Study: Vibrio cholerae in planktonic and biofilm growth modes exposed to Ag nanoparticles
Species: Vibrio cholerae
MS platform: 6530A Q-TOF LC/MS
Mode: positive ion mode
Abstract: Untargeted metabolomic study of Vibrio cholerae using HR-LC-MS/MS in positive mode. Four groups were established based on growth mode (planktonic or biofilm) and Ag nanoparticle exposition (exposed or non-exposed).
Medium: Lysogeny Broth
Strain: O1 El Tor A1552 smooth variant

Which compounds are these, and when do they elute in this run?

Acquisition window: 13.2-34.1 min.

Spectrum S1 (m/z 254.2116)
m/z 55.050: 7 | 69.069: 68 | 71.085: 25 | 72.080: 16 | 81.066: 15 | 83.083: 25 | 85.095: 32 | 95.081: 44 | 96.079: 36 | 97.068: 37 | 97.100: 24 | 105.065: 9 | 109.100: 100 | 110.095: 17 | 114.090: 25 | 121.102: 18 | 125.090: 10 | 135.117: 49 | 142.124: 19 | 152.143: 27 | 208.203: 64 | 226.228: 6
The ion is C15H28NO2+. (p = 0.97). Eluted at 24.5 min.
Fragment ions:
  152.143 C10H18N+ (C5H10O2 lost)
  135.117 C10H15+ (C5H13NO2 lost)
  121.102 C9H13+ (C6H15NO2 lost)
  114.090 C6H12NO+ (C9H16O lost)
  110.095 C7H12N+ (C8H16O2 lost)
  109.100 C8H13+ (C7H15NO2 lost)
  97.100 C7H13+ (C8H15NO2 lost)
  96.079 C6H10N+ (C9H18O2 lost)
  72.080 C4H10N+ (C11H18O2 lost)
  71.085 C5H11+ (C10H17NO2 lost)
  69.069 C5H9+ (C10H19NO2 lost)

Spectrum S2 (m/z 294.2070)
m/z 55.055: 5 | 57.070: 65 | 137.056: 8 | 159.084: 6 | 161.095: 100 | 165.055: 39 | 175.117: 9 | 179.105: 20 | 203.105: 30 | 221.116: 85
The ion is C17H28NO3+. (p = 1.00). Eluted at 26.7 min.
Fragment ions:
  221.116 C13H17O3+ (C4H11N lost)
  179.105 C11H15O2+ (C6H13NO lost)
  165.055 C9H9O3+ (C8H19N lost)
  161.095 C11H13O+ (C6H15NO2 lost)
  57.070 C4H9+
  55.055 C4H7+

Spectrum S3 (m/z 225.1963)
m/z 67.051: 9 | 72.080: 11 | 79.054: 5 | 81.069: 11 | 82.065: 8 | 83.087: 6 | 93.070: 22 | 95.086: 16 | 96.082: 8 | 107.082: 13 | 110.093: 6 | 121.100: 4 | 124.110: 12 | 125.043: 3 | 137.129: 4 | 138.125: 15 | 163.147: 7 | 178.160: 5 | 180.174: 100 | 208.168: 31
Likely formula C13H24N2O ([M+H]+, ion C13H25N2O+). (p = 0.71). Eluted at 22.3 min.
Fragment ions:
  208.168 C13H22NO+ (NH3 lost)
  180.174 C12H22N+ (CH3NO lost)
  178.160 C12H20N+ (CH5NO lost)
  163.147 C12H19+ (CH6N2O lost)
  96.082 C6H10N+ (C7H15NO lost)
  95.086 C7H11+ (C6H14N2O lost)
  93.070 C7H9+ (C6H16N2O lost)
  82.065 C5H8N+ (C8H17NO lost)
  81.069 C6H9+ (C7H16N2O lost)
  79.054 C6H7+ (C7H18N2O lost)
  72.080 C4H10N+ (C9H15NO lost)

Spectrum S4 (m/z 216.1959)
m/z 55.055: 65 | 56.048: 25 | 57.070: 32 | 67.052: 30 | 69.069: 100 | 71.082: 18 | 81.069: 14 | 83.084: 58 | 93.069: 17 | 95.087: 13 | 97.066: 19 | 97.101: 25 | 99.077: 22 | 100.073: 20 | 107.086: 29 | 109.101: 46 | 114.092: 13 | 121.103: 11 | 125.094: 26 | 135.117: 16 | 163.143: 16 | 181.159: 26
The ion is C12H26NO2+. (p = 1.00). Eluted at 18.3 min.
Candidates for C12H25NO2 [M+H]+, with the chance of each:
  12-hydroxydodecanamide, NC(=O)CCCCCCCCCCCO: 0.15
  3-hydroxydodecanamide, CCCCCCCCCC(O)CC(N)=O: 0.07
  not listed: 0.78
Fragment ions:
  181.159 C12H21O+ (H2O + NH3 lost)
  135.117 C10H15+ (C2H11NO2 lost)
  114.092 C6H12NO+ (C6H14O lost)
  109.101 C8H13+ (C4H13NO2 lost)
  107.086 C8H11+ (C4H15NO2 lost)
  97.101 C7H13+ (C5H13NO2 lost)
  97.066 C6H9O+ (C6H17NO lost)
  93.069 C7H9+ (C5H17NO2 lost)
  83.084 C6H11+ (C6H15NO2 lost)
  81.069 C6H9+ (C6H17NO2 lost)
  69.069 C5H9+ (C7H17NO2 lost)
  57.070 C4H9+ (C8H17NO2 lost)
  56.048 C3H6N+ (C9H20O2 lost)
  55.055 C4H7+ (C8H19NO2 lost)

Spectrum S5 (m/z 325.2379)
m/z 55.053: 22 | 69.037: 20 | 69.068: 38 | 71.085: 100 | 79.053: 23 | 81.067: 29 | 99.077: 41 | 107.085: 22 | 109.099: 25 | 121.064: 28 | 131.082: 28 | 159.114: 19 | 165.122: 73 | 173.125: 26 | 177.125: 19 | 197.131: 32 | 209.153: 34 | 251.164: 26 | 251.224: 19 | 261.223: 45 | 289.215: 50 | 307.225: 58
The ion is C19H33O4+. (p = 0.98). Eluted at 26.4 min.
Fragment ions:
  307.225 C19H31O3+ (H2O lost)
  289.215 C19H29O2+ (2 H2O lost)
  261.223 C18H29O+ (CH2O2 + H2O lost)
  251.164 C15H23O3+ (C4H10O lost)
  209.153 C13H21O2+ (C6H12O2 lost)
  177.125 C12H17O+ (C7H16O3 lost)
  121.064 C8H9O+
  107.085 C8H11+
  79.053 C6H7+
  71.085 C5H11+
  55.053 C4H7+

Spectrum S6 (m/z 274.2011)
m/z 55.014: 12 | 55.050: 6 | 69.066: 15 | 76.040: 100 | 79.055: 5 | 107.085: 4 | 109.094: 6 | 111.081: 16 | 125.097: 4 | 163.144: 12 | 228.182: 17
Likely formula C14H27NO4 ([M+H]+, ion C14H28NO4+). (p = 0.91). Eluted at 22.8 min.
Candidates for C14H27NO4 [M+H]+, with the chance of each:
  2-(9-hydroxydodecanoylamino)acetic acid, CCCC(O)CCCCCCCC(=O)NCC(=O)O: 0.09
  3-hydroxylauroyl glycine, CCCCCCCCCC(O)CC(=O)NCC(=O)O (in silico): 0.07
  2-(11-hydroxydodecanoylamino)acetic acid, CC(O)CCCCCCCCCC(=O)NCC(=O)O: 0.06
  2-(10-hydroxydodecanoylamino)acetic acid, CCC(O)CCCCCCCCC(=O)NCC(=O)O: 0.04
  not listed: 0.74
Fragment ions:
  111.081 C7H11O+ (C7H17NO3 lost)
  107.085 C8H11+ (C6H17NO4 lost)
  79.055 C6H7+ (C8H21NO4 lost)
  76.040 C2H6NO2+ (C12H22O2 lost)

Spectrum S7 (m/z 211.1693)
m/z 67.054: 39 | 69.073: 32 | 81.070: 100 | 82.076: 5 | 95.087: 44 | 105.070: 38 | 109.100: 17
Likely formula C13H22O2 ([M+H]+, ion C13H23O2+). (p = 0.91). Eluted at 22.2 min.
Fragment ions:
  109.100 C8H13+ (C5H10O2 lost)
  105.070 C8H9+ (C5H14O2 lost)
  81.070 C6H9+ (C7H14O2 lost)
  67.054 C5H7+ (C8H16O2 lost)

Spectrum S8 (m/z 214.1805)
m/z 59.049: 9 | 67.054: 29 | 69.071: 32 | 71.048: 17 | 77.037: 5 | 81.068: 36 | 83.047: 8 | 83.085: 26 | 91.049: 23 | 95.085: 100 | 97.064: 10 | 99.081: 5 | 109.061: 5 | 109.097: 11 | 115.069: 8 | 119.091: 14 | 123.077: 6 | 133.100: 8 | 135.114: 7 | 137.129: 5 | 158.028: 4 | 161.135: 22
The ion is C12H24NO2+. (p = 0.99). Eluted at 19.6 min.
Fragment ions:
  133.100 C10H13+ (C2H11NO2 lost)
  99.081 C6H11O+ (C6H13NO lost)
  97.064 C6H9O+ (C6H15NO lost)
  95.085 C7H11+ (C5H13NO2 lost)
  83.085 C6H11+ (C6H13NO2 lost)
  81.068 C6H9+ (C6H15NO2 lost)
  71.048 C4H7O+ (C8H17NO lost)
  69.071 C5H9+ (C7H15NO2 lost)
  67.054 C5H7+ (C7H17NO2 lost)
  59.049 C3H7O+ (C9H17NO lost)

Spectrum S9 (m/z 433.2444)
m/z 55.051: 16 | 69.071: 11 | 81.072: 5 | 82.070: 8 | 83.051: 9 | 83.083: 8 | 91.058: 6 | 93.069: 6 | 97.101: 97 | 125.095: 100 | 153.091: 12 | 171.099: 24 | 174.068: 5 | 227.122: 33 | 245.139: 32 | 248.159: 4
Tentative composition C21H37O9+. Eluted at 21.6 min.
Fragment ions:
  245.139 C12H21O5+ (C9H16O4 lost)
  153.091 C9H13O2+
  125.095 C8H13O+
  97.101 C7H13+
  93.069 C7H9+
  69.071 C5H9+

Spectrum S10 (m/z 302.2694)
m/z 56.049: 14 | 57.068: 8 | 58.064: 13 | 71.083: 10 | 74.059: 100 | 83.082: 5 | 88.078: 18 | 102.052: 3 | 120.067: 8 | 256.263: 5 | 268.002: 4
Likely formula C17H35NO3 ([M+H]+, ion C17H36NO3+). (p = 0.94). Eluted at 25.0 min.
Fragment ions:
  256.263 C16H34NO+ (CH2O2 lost)
  74.059 C3H8NO+
  58.064 C3H8N+
  56.049 C3H6N+

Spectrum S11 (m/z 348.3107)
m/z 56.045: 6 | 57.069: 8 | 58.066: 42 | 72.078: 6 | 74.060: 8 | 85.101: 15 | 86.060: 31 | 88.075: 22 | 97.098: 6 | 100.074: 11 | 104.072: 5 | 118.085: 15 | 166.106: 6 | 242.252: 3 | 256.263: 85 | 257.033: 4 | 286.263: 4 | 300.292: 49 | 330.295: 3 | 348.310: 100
The ion is C19H42NO4+. (p = 0.97). Eluted at 25.6 min.
Fragment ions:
  348.310 C19H42NO4+ precursor
  256.263 C16H34NO+ (C3H8O3 lost)
  166.106 C6H16NO4+ (C13H26 lost)
  118.085 C5H12NO2+
  88.075 C4H10NO+
  86.060 C4H8NO+
  85.101 C6H13+
  74.060 C3H8NO+
  58.066 C3H8N+
  57.069 C4H9+

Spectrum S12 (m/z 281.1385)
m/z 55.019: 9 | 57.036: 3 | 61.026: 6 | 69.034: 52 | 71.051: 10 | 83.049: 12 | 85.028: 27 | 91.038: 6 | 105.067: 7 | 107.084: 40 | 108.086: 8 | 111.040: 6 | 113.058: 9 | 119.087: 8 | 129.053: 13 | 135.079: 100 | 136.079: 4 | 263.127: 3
The ion is C15H21O5+. (p = 1.00). Eluted at 25.5 min.
Candidates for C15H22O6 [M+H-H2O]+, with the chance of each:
  Cc1ccc(C2OC(CO)C(O)C(C(O)CO)O2)cc1C: 0.27
  Cc1ccc(C2OCC(O)C(C(O)C(O)CO)O2)cc1C: 0.09
  Cc1ccc(C2OCC(O)C(C(O)C(O)CO)O2)c(C)c1: 0.07
  not listed: 0.57
Fragment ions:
  135.079 C9H11O+ (C6H10O4 lost)
  129.053 C6H9O3+ (C9H12O2 lost)
  113.058 C6H9O2+ (C9H12O3 lost)
  107.084 C8H11+ (C7H10O5 lost)
  91.038 C3H7O3+ (C12H14O2 lost)
  85.028 C4H5O2+ (C11H16O3 lost)
  83.049 C5H7O+ (C10H14O4 lost)
  69.034 C4H5O+
  55.019 C3H3O+

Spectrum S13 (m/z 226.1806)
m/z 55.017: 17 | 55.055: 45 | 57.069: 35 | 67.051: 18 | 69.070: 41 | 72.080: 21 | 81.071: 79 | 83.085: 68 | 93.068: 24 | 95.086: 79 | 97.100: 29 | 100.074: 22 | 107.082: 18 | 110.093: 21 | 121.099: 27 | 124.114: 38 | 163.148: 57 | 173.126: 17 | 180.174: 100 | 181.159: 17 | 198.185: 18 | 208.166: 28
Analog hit: FA 13:1;O2 | [M+H-H2O]+ | delta -0.9840 | +HN -O. Ion formula C13H24NO2+. Reads as O replaced by NH (such as acid to amide). Treat the relationship as a lead only. Eluted at 20.3 min.
Fragment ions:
  181.159 C12H21O+ (CH3NO lost)
  180.174 C12H22N+ (CH2O2 lost)
  163.148 C12H19+ (CH5NO2 lost)
  100.074 C5H10NO+ (C8H14O lost)
  97.100 C7H13+ (C6H11NO2 lost)
  95.086 C7H11+ (C6H13NO2 lost)
  93.068 C7H9+ (C6H15NO2 lost)
  83.085 C6H11+ (C7H13NO2 lost)
  81.071 C6H9+ (C7H15NO2 lost)
  72.080 C4H10N+ (C9H14O2 lost)
  69.070 C5H9+ (C8H15NO2 lost)
  57.069 C4H9+ (C9H15NO2 lost)
  55.055 C4H7+ (C9H17NO2 lost)
  55.017 C3H3O+ (C10H21NO lost)

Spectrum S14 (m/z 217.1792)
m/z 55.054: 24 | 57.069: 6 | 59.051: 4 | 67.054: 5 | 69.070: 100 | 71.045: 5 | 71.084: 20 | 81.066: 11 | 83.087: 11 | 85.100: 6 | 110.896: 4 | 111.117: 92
Likely formula C12H24O3 ([M+H]+, ion C12H25O3+). (p = 0.93). Eluted at 25.2 min.
Candidates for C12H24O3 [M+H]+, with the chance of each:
  CC(C)C(=O)OCC(C)(C)C(O)C(C)C: 0.28
  (1-hydroxy-2,2,4-trimethylpentan-3-yl) 2-methylpropanoate, CC(C)C(=O)OC(C(C)C)C(C)(C)CO: 0.07
  3-hydroxy-2,4,4-trimethylpentyl 2-methylpropanoate, CC(C)C(=O)OCC(C)C(O)C(C)(C)C: 0.03
  CC(C)C(=O)OC(C(C)CO)C(C)(C)C: 0.03
  not listed: 0.59
Fragment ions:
  111.117 C8H15+ (C4H10O3 lost)
  85.100 C6H13+ (C6H12O3 lost)
  71.084 C5H11+ (C7H14O3 lost)
  69.070 C5H9+ (C7H16O3 lost)
  67.054 C5H7+ (C7H18O3 lost)
  57.069 C4H9+ (C8H16O3 lost)
  55.054 C4H7+ (C8H18O3 lost)

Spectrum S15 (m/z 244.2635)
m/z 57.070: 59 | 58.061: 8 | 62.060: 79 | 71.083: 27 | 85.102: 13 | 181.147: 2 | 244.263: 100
Likely formula C15H33NO ([M+H]+, ion C15H34NO+). (p = 0.99). Eluted at 25.3 min.
Candidates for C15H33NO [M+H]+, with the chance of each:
  2-(tridecan-2-ylamino)ethanol, CCCCCCCCCCCC(C)NCCO: 0.16
  not listed: 0.84
Fragment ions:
  244.263 C15H34NO+ precursor
  85.102 C6H13+ (C9H21NO lost)
  62.060 C2H8NO+ (C13H26 lost)
  57.070 C4H9+ (C11H25NO lost)

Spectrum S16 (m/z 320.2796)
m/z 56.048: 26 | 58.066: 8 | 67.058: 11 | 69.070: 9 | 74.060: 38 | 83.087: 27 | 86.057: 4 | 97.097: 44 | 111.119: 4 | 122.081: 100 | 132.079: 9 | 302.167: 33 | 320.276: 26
The ion is C17H38NO4+. (p = 0.97). Eluted at 22.5 min.
Fragment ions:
  320.276 C17H38NO4+ precursor
  122.081 C4H12NO3+ (C13H26O lost)
  74.060 C3H8NO+
  69.070 C5H9+
  58.066 C3H8N+
  56.048 C3H6N+

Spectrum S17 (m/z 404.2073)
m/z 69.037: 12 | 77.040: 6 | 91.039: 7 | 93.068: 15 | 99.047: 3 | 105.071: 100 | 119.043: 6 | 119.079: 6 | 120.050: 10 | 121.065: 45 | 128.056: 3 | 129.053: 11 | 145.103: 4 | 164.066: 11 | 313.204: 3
Likely formula C22H26O6 ([M+NH4]+, ion C22H30NO6+). (p = 0.94). Eluted at 24.2 min.
Candidates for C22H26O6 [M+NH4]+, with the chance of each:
  Cc1ccc(C2OC3COC(c4ccc(C)cc4)OC3C(C(O)CO)O2)cc1: 0.47
  Cc1ccc(C2OCC(C(O)C(O)C3COC(c4ccc(C)cc4)O3)O2)cc1: 0.09
  Cc1ccccc1C1OC2COC(c3ccccc3C)OC2C(C(O)CO)O1: 0.04
  Cc1ccc(C2OCC(C3OC(c4ccc(C)cc4)OC3C(O)CO)O2)cc1: 0.03
  not listed: 0.37
Fragment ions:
  129.053 C6H9O3+
  121.065 C8H9O+
  105.071 C8H9+
  91.039 C3H7O3+
  77.040 C6H5+

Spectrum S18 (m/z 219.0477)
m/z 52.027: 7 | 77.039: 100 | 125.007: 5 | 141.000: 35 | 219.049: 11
Diphenylsulfone, O=S(=O)(c1ccccc1)c1ccccc1; C12H10O2S, [M+H]+. No standard was run. (p = 0.92). Eluted at 20.9 min.
Candidates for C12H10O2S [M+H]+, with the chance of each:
  Diphenylsulfone, O=S(=O)(c1ccccc1)c1ccccc1: 0.92
  not listed: 0.08
Fragment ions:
  219.049 C12H11O2S+ precursor
  141.000 C6H5O2S+ (piece *S(=O)(=O)c1ccccc1)
  77.039 C6H5+ phenyl
